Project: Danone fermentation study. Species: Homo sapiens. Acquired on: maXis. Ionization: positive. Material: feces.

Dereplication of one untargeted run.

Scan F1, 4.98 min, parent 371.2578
5 to 25%: 199.1470 [C15H19+] 309.2569 [C23H33+] 326.2549 335.2357 [C24H31O+] 355.2612 | over 25%: 145.1009 [C11H13+] 147.1166 [C11H15+] 325.2522 [C23H33O+] 353.2470 [C24H33O2+] 371.2570 [precursor]
Result: Ion formula C24H35O3+; adduct and structure open. Likely class: Steroids and steroid derivatives. May be an in-source fragment.

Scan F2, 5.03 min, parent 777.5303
5 to 25%: 147.1169 [C11H15+] 326.2557 353.2475 [C24H33O2+] 373.2689 391.2809 | over 25%: 325.2526 [C23H33O+] 371.2581 [C24H35O3+] 372.2613 389.2687 [C24H37O4+] 390.2720
Result: Ion formula C48H73O8+; adduct and structure open.

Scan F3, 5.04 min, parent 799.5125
up to 5%: 603.3793 | 5 to 25%: 413.2618 426.2533 602.3737 602.8754 799.5128 [precursor] | over 25%: 411.2505 [C24H36NaO4+] 412.2538
Result: Ion formula C48H72NaO8+; adduct and structure open. Likely class: Steroids and steroid derivatives.

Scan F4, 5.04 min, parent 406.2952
5 to 25%: 145.1013 [C11H13+] 147.1168 [C11H15+] 326.2559 353.2466 [C24H33O2+] 372.2592 390.2683 406.2947 [precursor] | over 25%: 325.2528 [C23H33O+] 371.2577 [C24H35O3+] 389.2694 [C24H37O4+]
Result: Ion formula C24H40NO4+; adduct and structure open. Likely class: Steroids and steroid derivatives.

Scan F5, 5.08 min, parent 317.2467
up to 5%: 99.0816 133.1033 | 5 to 25%: 95.0841 97.0652 [C6H9O+] 105.0357 109.0635 150.0636 279.2368 | over 25%: 149.0597 [C9H9O2+] 317.2483 [precursor]
Result: Ion formula C21H33O2+; adduct and structure open.
Chance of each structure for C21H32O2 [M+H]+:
20-hydroxypregn-4-en-3-one, CC(O)C1CCC2C3CCC4=CC(=O)CCC4(C)C3CCC12C (0.07)
methyl 4-[(E)-tridec-1-enyl]benzoate, CCCCCCCCCCCC=Cc1ccc(C(=O)OC)cc1 (0.03)
none of these (0.90)

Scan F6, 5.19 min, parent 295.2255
5 to 25%: 151.1111 [C10H15O+] 278.2191 | over 25%: 93.0693 [C7H9+] 99.0806 [C6H11O+] 135.1143 139.1125 [C9H15O+] 161.1330 [C12H17+] 189.1106 277.2161 [C18H29O2+] 295.2261 [precursor]
Result: Ion formula C18H31O3+; adduct and structure open.

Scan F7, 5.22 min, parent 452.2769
5 to 25%: 95.0844 177.0904 [C11H13O2+] 199.1523 303.2330 312.2612 315.1589 435.2780 449.2811 450.2907 | over 25%: 311.2559
Result: LPE 16:1, C21H42NO7P, [M+H]+; lysophosphatidylethanolamine by its class-specific fragments.

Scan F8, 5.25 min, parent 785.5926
up to 5%: 376.2933 | 5 to 25%: 339.2681 [C24H35O+] 375.2895 [C24H39O3+] 785.5930 [precursor] | over 25%: 357.2788 [C24H37O2+] 358.2820
Result: Ion formula C48H81O8+; adduct and structure open. Likely class: Steroids and steroid derivatives.

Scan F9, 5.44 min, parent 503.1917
5 to 25%: 150.0630 193.0857 [C11H13O3+] 293.1000 337.1264 [C17H21O7+] | over 25%: 149.0594 [C9H9O2+]
Result: Ion C26H31O10+, likely [M+H]+ of C26H30O10; structure open.
Chance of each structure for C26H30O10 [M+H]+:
O=C(CCC(=O)OCCOCCOC(=O)c1ccccc1)OCCOCCOC(=O)c1ccccc1 (in silico) (0.22)
none of these (0.78)

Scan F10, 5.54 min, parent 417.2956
5 to 25%: 163.0707 [C5H11N2O4+] 237.2208 [C16H29O+] 266.2486 [C17H32NO+] 313.2574 400.2891 417.2934 [precursor] | over 25%: 106.0494 [C3H8NO3+] 145.0603 [C5H9N2O3+] 312.2528 [C18H34NO3+] 399.2847 [C21H39N2O5+]
Result: Ion C21H41N2O6+, likely [M+H]+ of C21H40N2O6; structure open.
Chance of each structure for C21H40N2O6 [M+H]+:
CCCCCCCCCCCCCC(O)CC(=O)NCC(=O)NC(CO)C(=O)O (in silico) (0.20)
CC(C)CCCCCCCCCCC(O)CC(=O)NCC(=O)NC(CO)C(=O)O (in silico) (0.04)
none of these (0.76)

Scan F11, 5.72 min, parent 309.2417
over 25%: 81.0703 [C6H9+] 83.0869 93.0694 [C7H9+] 95.0852 [C7H11+] 107.0852 [C8H11+] 109.1011 [C8H13+] 121.1013 [C9H13+] 135.1169 [C10H15+] 291.1924 309.2403 [precursor]
Result: Ion formula C19H33O3+; adduct and structure open.

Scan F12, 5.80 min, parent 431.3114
5 to 25%: 163.0715 [C5H11N2O4+] 280.2631 [C18H34NO+] 298.2735 [C18H36NO2+] 327.2711 414.3044 431.3135 [precursor] | over 25%: 106.0496 [C3H8NO3+] 145.0600 [C5H9N2O3+] 326.2682 [C19H36NO3+] 413.3004 [C22H41N2O5+]
Result: Ion C22H43N2O6+, likely [M+H]+ of C22H42N2O6; structure open. Likely class: Carboxylic acids and derivatives.
Chance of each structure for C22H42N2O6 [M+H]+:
N-3-hydroxy-13-methyl-hexadecanoyl glycyl-serine, CC(C)CCCCCCCCCCCC(O)CC(=O)NCC(=O)NC(CO)C(=O)O (0.46)
CCCCCCCCCCCCCCC(O)CC(=O)NCC(=O)NC(CO)C(=O)O (in silico) (0.04)
none of these (0.50)

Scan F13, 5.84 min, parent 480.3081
5 to 25%: 149.0607 165.0884 216.0630 [C5H15NO6P+] 308.2936 [C20H38NO+] 309.2981 463.2977 | over 25%: 339.2899 [C21H39O3+] 340.2940 462.2962 [C23H45NO6P+] 480.3067 [precursor]
Result: Level 3: LPE 18:1 | C23H46NO7P | [M+H]+.

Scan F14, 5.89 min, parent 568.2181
5 to 25%: 105.0335 [C7H5O+] 150.0627 193.0852 [C11H13O3+] 341.1024 [C19H17O6+] 342.1100 | over 25%: 149.0596 [C9H9O2+]
Result: Ion C30H34NO10+, likely [M+NH4]+ of C30H30O10; structure open.
Chance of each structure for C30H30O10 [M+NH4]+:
O=C(OCCOCCOC(=O)c1ccccc1C(=O)OCCOCCOC(=O)c1ccccc1)c1ccccc1 (in silico) (0.15)
O=C(OCCOCCOC(=O)c1ccc(C(=O)OCCOCCOC(=O)c2ccccc2)cc1)c1ccccc1 (in silico) (0.06)
none of these (0.79)

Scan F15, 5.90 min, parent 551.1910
up to 5%: 105.0336 [C7H5O+] | 5 to 25%: 150.0625 341.1011 [C19H17O6+] | over 25%: 149.0595 [C9H9O2+] 193.0858 [C11H13O3+]
Result: Ion C30H31O10+, likely [M+H]+ of C30H30O10; structure open. Likely class: Benzene and substituted derivatives.
Chance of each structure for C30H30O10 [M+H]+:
O=C(OCCOCCOC(=O)c1ccccc1C(=O)OCCOCCOC(=O)c1ccccc1)c1ccccc1 (in silico) (0.22)
none of these (0.78)

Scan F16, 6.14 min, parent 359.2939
5 to 25%: 95.0851 [C7H11+] 121.1008 [C9H13+] 135.1171 [C10H15+] 149.1322 [C11H17+] 163.1473 [C12H19+] 195.1374 [C12H19O2+] 249.1831 323.2733 [C24H35+] | over 25%: 163.0754 [C10H11O2+] 359.2943 [precursor]
Result: Ion formula C24H39O2+; adduct and structure open.

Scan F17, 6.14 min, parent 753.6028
5 to 25%: 135.1165 [C10H15+] 149.1328 [C11H17+] 177.1637 [C13H21+] 195.1381 [C12H19O2+] 323.2728 [C24H35+] 341.2843 [C24H37O+] 749.9521 750.4535 | over 25%: 359.2946 [C24H39O2+] 360.2983
Result: Ion formula C48H81O6+; adduct and structure open.

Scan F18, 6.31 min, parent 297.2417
5 to 25%: 81.0696 [C6H9+] 83.0854 [C6H11+] 95.0860 [C7H11+] 233.2258 [C17H29+] 251.2372 [C17H31O+] 261.2227 280.2344 | over 25%: 153.1266 [C10H17O+] 183.1378 [C11H19O2+] 279.2325 [C18H31O2+]
Result: Ion formula C18H33O3+; adduct and structure open.

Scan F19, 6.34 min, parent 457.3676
5 to 25%: 121.1005 [C9H13+] 201.1641 [C15H21+] 203.1792 [C15H23+] 289.2524 [C20H33O+] 421.3459 [C30H45O+] 422.3476 439.3558 [C30H47O2+] 441.3283 | over 25%: 165.0910 [C10H13O2+] 457.3683 [precursor]
Result: Ion formula C30H49O3+; adduct and structure open. Likely class: Prenol lipids.

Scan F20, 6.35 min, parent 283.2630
over 25%: 83.0857 [C6H11+] 85.1012 [C6H13+] 97.1007 [C7H13+] 121.1014 [C9H13+] 135.1168 [C10H15+] 149.1320 [C11H17+] 153.1266 [C10H17O+] 167.1426 [C11H19O+] 247.2415 [C18H31+] 265.2522 [C18H33O+]
Result: Ion formula C18H35O2+; adduct and structure open.

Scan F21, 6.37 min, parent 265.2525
5 to 25%: 81.0691 [C6H9+] 95.0851 [C7H11+] 97.1012 [C7H13+] 109.1003 [C8H13+] 121.1005 [C9H13+] 135.1169 [C10H15+] 149.1328 [C11H17+] 248.2446 | over 25%: 247.2422 [C18H31+] 265.2520 [precursor]
Result: Ion formula C18H33O+; adduct and structure open. Likely class: Fatty Acyls.

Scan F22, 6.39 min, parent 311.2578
5 to 25%: 83.0866 123.1179 293.2621 | over 25%: 81.0703 [C6H9+] 95.0852 [C7H11+] 109.1015 [C8H13+] 121.0995 135.1139 251.2370 [C17H31O+] 292.2633
Result: Ion formula C19H35O3+; adduct and structure open.

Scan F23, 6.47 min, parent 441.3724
5 to 25%: 161.1314 [C12H17+] 163.1483 [C12H19+] 203.1791 [C15H23+] 215.1784 [C16H23+] 217.1944 [C16H25+] 221.1899 [C15H25O+] 247.2044 [C17H27O+] 424.3641 | over 25%: 423.3624 [C30H47O+] 441.3723 [precursor]
Result: Formula C30H48O2, ion [M+H]+. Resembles Soyaspongenol C (CC1(C)C=CC2(C)CCC3(C)C(=CCC4C5(C)CCC(O)C(C)(CO)C5CCC43C)C2C1) but not peak for peak; possibly an isomer.

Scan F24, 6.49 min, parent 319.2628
5 to 25%: 81.0700 [C6H9+] 95.0495 [C6H7O+] 95.0849 [C7H11+] 121.1006 [C9H13+] 183.1374 [C11H19O2+] 223.1691 [C14H23O2+] 301.2531 [C21H33O+] | over 25%: 87.0436 [C4H7O2+] 113.0595 [C6H9O2+] 319.2621 [precursor]
Result: Ion formula C21H35O2+; adduct and structure open.

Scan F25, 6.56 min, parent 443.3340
up to 5%: 166.0927 441.3191 441.3700 | 5 to 25%: 165.0909 [C10H13O2+] | over 25%: 443.3342 [precursor]
Result: Ion C23H48NaO6+, likely [M+Na]+ of C23H48O6; structure open. Likely class: Organooxygen compounds. Another ion of the same compound would help confirm this.

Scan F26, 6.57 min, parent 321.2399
up to 5%: 81.0693 [C6H9+] 95.0858 [C7H11+] 107.0842 109.1019 [C8H13+] 137.1321 [C10H17+] 287.2719 | 5 to 25%: 113.0595 [C6H9O2+] 121.1006 [C9H13+] 135.1167 [C10H15+] | over 25%: 321.2407 [precursor]
Result: Ion formula C18H34NaO3+; adduct and structure open.
Chance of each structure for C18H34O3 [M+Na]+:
rosaprostol, CCCCCCC1CCC(O)C1CCCCCCC(=O)O (0.06)
none of these (0.94)

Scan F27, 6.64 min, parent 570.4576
up to 5%: 85.1007 [C6H13+] 221.1373 [C10H21O5+] 271.2629 [C17H35O2+] | 5 to 25%: 89.0596 [C4H9O2+] 133.0855 [C6H13O3+] 177.1113 [C8H17O4+] 371.2278 [C16H35O9+] 554.4356 | over 25%: 553.4315 [C29H61O9+] 570.4583 [precursor]
Result: Ion C29H64NO9+, likely [M+NH4]+ of C29H60O9; structure open.
Chance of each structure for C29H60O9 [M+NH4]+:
CCCCCCCCCCCCCOCCOCCOCCOCCOCCOCCOCCOCCO (0.33)
CC(C)CCCCCCCCCCOCCOCCOCCOCCOCCOCCOCCOCCO (0.07)
none of these (0.60)

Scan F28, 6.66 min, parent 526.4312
5 to 25%: 85.1011 [C6H13+] 177.1122 315.2902 327.2010 [C14H31O8+] 511.4113 | over 25%: 89.0590 133.0857 509.4045 [C27H57O8+] 510.4076 526.4307 [precursor]
Result: Ion C27H60NO8+, likely [M+NH4]+ of C27H56O8; structure open. Likely class: Organooxygen compounds.
Chance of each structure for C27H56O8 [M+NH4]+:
CCCCCCCCCCCCCOCCOCCOCCOCCOCCOCCOCCO (0.23)
CC(C)CCCCCCCCCCOCCOCCOCCOCCOCCOCCOCCO (0.16)
none of these (0.61)

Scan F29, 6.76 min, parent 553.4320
5 to 25%: 85.1012 [C6H13+] 113.1315 [C8H17+] 183.2111 [C13H27+] 221.1395 271.2632 [C17H35O2+] | over 25%: 89.0597 [C4H9O2+] 133.0863 [C6H13O3+] 177.1107 371.2250 553.4305 [precursor]
Result: Ion C29H61O9+, likely [M+H]+ of C29H60O9; structure open.
Chance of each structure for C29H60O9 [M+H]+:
CCCCCCCCCCCCCOCCOCCOCCOCCOCCOCCOCCOCCO (0.36)
CC(C)CCCCCCCCCCOCCOCCOCCOCCOCCOCCOCCOCCO (0.05)
none of these (0.59)

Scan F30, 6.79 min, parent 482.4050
5 to 25%: 85.1015 [C6H13+] 177.1133 271.2627 467.3800 | over 25%: 89.0595 133.0854 283.1755 [C12H27O7+] 465.3792 [C25H53O7+] 466.3823 482.4054 [precursor]
Result: Ion C25H56NO7+, likely [M+NH4]+ of C25H52O7; structure open. Likely class: Organooxygen compounds.
Chance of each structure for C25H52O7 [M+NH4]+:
CCCCCCCCCCCCCOCCOCCOCCOCCOCCOCCO (0.33)
CC(C)CCCCCCCCCCOCCOCCOCCOCCOCCOCCO (0.15)
none of these (0.52)
